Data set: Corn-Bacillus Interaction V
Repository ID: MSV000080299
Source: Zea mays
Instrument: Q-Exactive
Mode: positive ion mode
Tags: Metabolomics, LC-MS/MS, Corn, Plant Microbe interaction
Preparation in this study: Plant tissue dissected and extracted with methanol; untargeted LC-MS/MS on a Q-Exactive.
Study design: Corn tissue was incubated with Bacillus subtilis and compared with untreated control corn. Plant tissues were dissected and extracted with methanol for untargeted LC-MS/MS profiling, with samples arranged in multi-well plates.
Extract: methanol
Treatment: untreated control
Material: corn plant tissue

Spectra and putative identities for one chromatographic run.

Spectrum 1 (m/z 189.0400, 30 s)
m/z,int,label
86.060,6,
109.101,7,
111.008,31,C5H3O3+ loss of C2H6O3
121.028,21,
139.003,100,
140.006,9,
157.013,51,C6H5O5+ loss of CH4O
167.977,6,
171.029,7,C7H7O5+ loss of H2O
172.097,7,
Annotation: Ion C7H9O6+, likely [M+H]+ of C7H8O6; structure open.
Structure candidates for C7H8O6 [M+H]+, most likely first: 2-(2-methoxy-2-oxoethylidene)butanedioic acid, COC(=O)C=C(CC(=O)O)C(=O)O, p=25%; 3-(methoxycarbonyl)pent-2-enedioic acid, COC(=O)C(=CC(=O)O)CC(=O)O, p=13%; not listed, p=62%

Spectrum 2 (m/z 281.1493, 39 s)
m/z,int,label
107.049,2,C7H7O+
133.065,1,C9H9O+
134.060,8,C8H8NO+
135.063,1,
148.076,1,C9H10NO+
176.071,3,C10H10NO2+
177.074,1,
235.144,23,C13H19N2O2+ loss of CH2O2
236.147,4,
281.149,100,C14H21N2O4+ precursor
Annotation: Tentative composition C14H21N2O4+. Class: Carboxylic acids and derivatives.
Structure candidates for C14H20N2O4 [M+H]+, most likely first: CCC(C)C(N=Cc1c(CO)cnc(C)c1O)C(=O)O, p=17%; Val-Tyr, CC(C)C(N)C(=O)NC(Cc1ccc(O)cc1)C(=O)O, p=3%; not listed, p=80%

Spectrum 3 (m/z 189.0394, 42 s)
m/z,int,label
111.008,25,C5H3O3+ loss of C2H6O3
129.018,4,C5H5O4+ loss of C2H4O2
139.003,100,
140.006,9,
153.018,3,
157.013,45,C6H5O5+ loss of CH4O
158.017,4,
Annotation: Ion C7H9O6+, likely [M+H]+ of C7H8O6; structure open.
Structure candidates for C7H8O6 [M+H]+, most likely first: 2-(2-methoxy-2-oxoethylidene)butanedioic acid, COC(=O)C=C(CC(=O)O)C(=O)O, p=26%; 3-(methoxycarbonyl)pent-2-enedioic acid, COC(=O)C(=CC(=O)O)CC(=O)O, p=13%; not listed, p=61%

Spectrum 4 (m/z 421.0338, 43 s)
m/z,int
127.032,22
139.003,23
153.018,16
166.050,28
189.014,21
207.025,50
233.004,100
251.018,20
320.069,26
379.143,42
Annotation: No annotation.

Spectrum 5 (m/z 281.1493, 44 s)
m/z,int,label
107.049,2,C7H7O+
133.065,1,C9H9O+
134.060,9,C8H8NO+
135.064,1,
148.076,1,
176.071,3,C10H10NO2+
235.144,24,C13H19N2O2+ loss of CH2O2
236.147,4,
281.149,100,C14H21N2O4+ precursor
Annotation: Tentative composition C14H21N2O4+. Class: Carboxylic acids and derivatives.

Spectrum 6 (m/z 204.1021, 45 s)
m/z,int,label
86.097,20,
119.049,3,
147.044,100,C9H7O2+ loss of C3H7N
148.047,11,
204.102,90,C12H14NO2+ precursor
Annotation: The ion is C12H14NO2+.

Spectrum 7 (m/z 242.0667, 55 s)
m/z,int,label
84.961,13,
125.061,13,
141.055,100,C7H9O3+
169.050,28,C8H9O4+ loss of C2H3NO2
181.050,19,C9H9O4+ loss of CH3NO2
196.063,19,
197.044,24,C9H9O5+ loss of CH3NO
207.029,20,C10H7O5+ loss of H2O + NH3
215.058,13,
242.066,83,C10H12NO6+ precursor
Annotation: The ion is C10H12NO6+. Another ion of the same compound would help confirm this.

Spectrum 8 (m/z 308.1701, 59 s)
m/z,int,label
86.097,26,C5H12N+
97.029,9,C5H5O2+
100.113,12,C6H14N+
146.120,17,
212.132,16,
224.132,18,
272.149,100,C13H22NO5+ loss of 2 H2O
273.157,18,
290.159,50,C13H24NO6+ loss of H2O
291.168,12,
Annotation: Tentative composition C13H26NO7+.

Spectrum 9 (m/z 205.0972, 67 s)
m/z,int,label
118.065,9,C8H8N+ loss of C3H5NO2
132.081,4,C9H10N+ loss of C2H3NO2
144.081,13,C10H10N+ loss of CH3NO2
146.060,80,C9H8NO+ loss of C2H5NO
147.044,15,
147.063,9,
159.092,9,C10H11N2+ loss of CH2O2
170.060,4,C11H8NO+ loss of H2O + NH3
188.071,100,C11H10NO2+ loss of NH3
189.074,16,
Annotation: C11H12N2O2, seen as [M+H]+. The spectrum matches Tryptophan, NC(Cc1c[nH]c2ccccc12)C(=O)O (MSI level 2). The isomer O=C(O)CNCc1c[nH]c2ccccc12 fits about as well. Class: Organoheterocyclic compounds / Indoles and derivatives.

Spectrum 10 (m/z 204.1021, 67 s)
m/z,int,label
118.065,8,C8H8N+ loss of C4H6O2
144.081,12,C10H10N+ loss of C2H4O2
146.060,73,C9H8NO+ loss of C3H6O
147.044,33,C9H7O2+ loss of C3H7N
148.047,4,
159.092,8,
170.060,4,
188.071,100,C11H10NO2+ loss of CH4
189.074,5,
204.102,48,C12H14NO2+ precursor
Annotation: The ion is C12H14NO2+.
Structure candidates for C12H13NO2 [M+H]+, most likely first: N-cyclopropyl-3-(4-hydroxyphenyl)prop-2-enamide, O=C(C=Cc1ccc(O)cc1)NC1CC1, p=45%; 4-(5-hydroxy-1H-indol-3-yl)butan-2-one, CC(=O)CCc1c[nH]c2ccc(O)cc12, p=5%; 3-(4-hydroxyphenyl)-N-prop-2-enylprop-2-enamide, C=CCNC(=O)C=Cc1ccc(O)cc1, p=5%; not listed, p=45%

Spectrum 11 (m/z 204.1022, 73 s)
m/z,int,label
119.049,1,
146.060,2,
147.044,69,C9H7O2+ loss of C3H7N
148.047,8,
188.071,3,
204.102,100,C12H14NO2+ precursor
Annotation: The ion is C12H14NO2+.

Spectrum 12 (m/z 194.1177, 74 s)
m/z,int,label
107.049,4,C7H7O+ loss of C4H9NO
113.963,3,
135.044,52,C8H7O2+ loss of C3H9N
136.048,5,
140.071,5,C7H10NO2+ loss of C4H6
150.055,23,C8H8NO2+ loss of C3H8
166.050,7,
170.973,4,
178.050,36,
194.118,100,C11H16NO2+ precursor
Annotation: The ion is C11H16NO2+.

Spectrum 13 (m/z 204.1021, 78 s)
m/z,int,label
119.049,2,
147.044,73,C9H7O2+ loss of C3H7N
148.047,9,
204.102,100,C12H14NO2+ precursor
Annotation: The ion is C12H14NO2+.

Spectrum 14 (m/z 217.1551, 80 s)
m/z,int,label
86.097,100,C5H12N+
87.101,6,
98.976,5,
104.071,8,C4H10NO2+
172.953,10,
193.949,4,
194.944,42,
195.946,6,
212.956,3,
217.156,3,C10H21N2O3+ precursor
Annotation: Ion C10H21N2O3+, likely [M+H]+ of C10H20N2O3; structure open. Class: Carboxylic acids and derivatives.

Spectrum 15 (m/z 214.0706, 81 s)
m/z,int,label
84.961,12,
122.060,16,C7H8NO+ loss of C2H4O4
123.044,28,C7H7O2+ loss of C2H5NO3
139.063,54,C7H9NO2+•
140.071,100,C7H10NO2+ loss of C2H2O3
150.057,20,
157.026,12,
168.066,15,C8H10NO3+ loss of CH2O2
178.050,39,C9H8NO3+ loss of 2 H2O
196.060,50,C9H10NO4+ loss of H2O
Annotation: Ion C9H12NO5+, likely [M+H]+ of C9H11NO5; structure open.

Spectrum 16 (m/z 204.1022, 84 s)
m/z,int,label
119.049,2,
139.982,2,
146.060,3,C9H8NO+ loss of C3H6O
147.044,72,C9H7O2+ loss of C3H7N
148.047,8,
188.070,5,C11H10NO2+ loss of CH4
204.102,100,C12H14NO2+ precursor
Annotation: The ion is C12H14NO2+.

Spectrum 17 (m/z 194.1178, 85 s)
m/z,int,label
107.049,4,C7H7O+ loss of C4H9NO
123.044,3,C7H7O2+ loss of C4H9N
135.044,55,C8H7O2+ loss of C3H9N
136.048,5,
139.063,5,
140.071,8,C7H10NO2+ loss of C4H6
150.055,19,C8H8NO2+ loss of C3H8
166.050,4,
178.050,27,
194.118,100,C11H16NO2+ precursor
Annotation: The ion is C11H16NO2+.

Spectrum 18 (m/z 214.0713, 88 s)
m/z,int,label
84.960,11,
122.060,17,C7H8NO+ loss of C2H4O4
123.044,29,C7H7O2+ loss of C2H5NO3
139.063,48,C7H9NO2+•
140.071,100,C7H10NO2+ loss of C2H2O3
150.055,22,C8H8NO2+ loss of CH2O2 + H2O
157.026,32,
168.066,17,C8H10NO3+ loss of CH2O2
178.050,45,C9H8NO3+ loss of 2 H2O
196.060,48,C9H10NO4+ loss of H2O
Annotation: Ion C9H12NO5+, likely [M+H]+ of C9H11NO5; structure open.

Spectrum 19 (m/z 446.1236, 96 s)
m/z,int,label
130.052,9,
140.070,7,C7H10NO2+
171.011,100,C7H7O3S+
172.017,7,
179.016,14,C9H7O2S+
197.030,16,C5H9O8+
259.124,7,
300.053,8,C12H14NO6S+
317.080,13,C12H17N2O6S+
371.097,6,
Annotation: Ion C17H24N3O9S+, likely [M+H]+ of C17H23N3O9S; structure open. Class: Carboxylic acids and derivatives.
Structure candidates for C17H23N3O9S [M+H]+, most likely first: COc1cc(O)cc(SCC(NC(=O)CCC(N)C(=O)O)C(=O)NCC(=O)O)c1O, p=7%; Cc1c(O)cc(O)c(O)c1SCC(NC(=O)CCC(N)C(=O)O)C(=O)NCC(=O)O (in silico), p=4%; Cc1cc(O)c(O)c(O)c1SCC(NC(=O)CCC(N)C(=O)O)C(=O)NCC(=O)O (in silico), p=4%; Cc1c(SCC(NC(=O)CCC(N)C(=O)O)C(=O)NCC(=O)O)cc(O)c(O)c1O (in silico), p=3%; not listed, p=82%

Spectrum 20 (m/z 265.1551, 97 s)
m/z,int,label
89.107,5,C4H13N2+
145.028,20,C9H5O2+
147.044,21,C9H7O2+
177.033,3,
177.055,100,C10H9O3+ loss of C4H12N2
178.058,15,
204.102,45,
205.109,4,
248.128,8,C14H18NO3+ loss of NH3
265.155,16,C14H21N2O3+ precursor
Annotation: Formula C14H20N2O3, ion [M+H]+. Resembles Feruloylputrescine (COc1cc(C=CC(=O)NCCCCN)ccc1O) but not peak for peak; possibly an isomer. (Phenylpropanoids and polyketides > Cinnamic acids and derivatives)
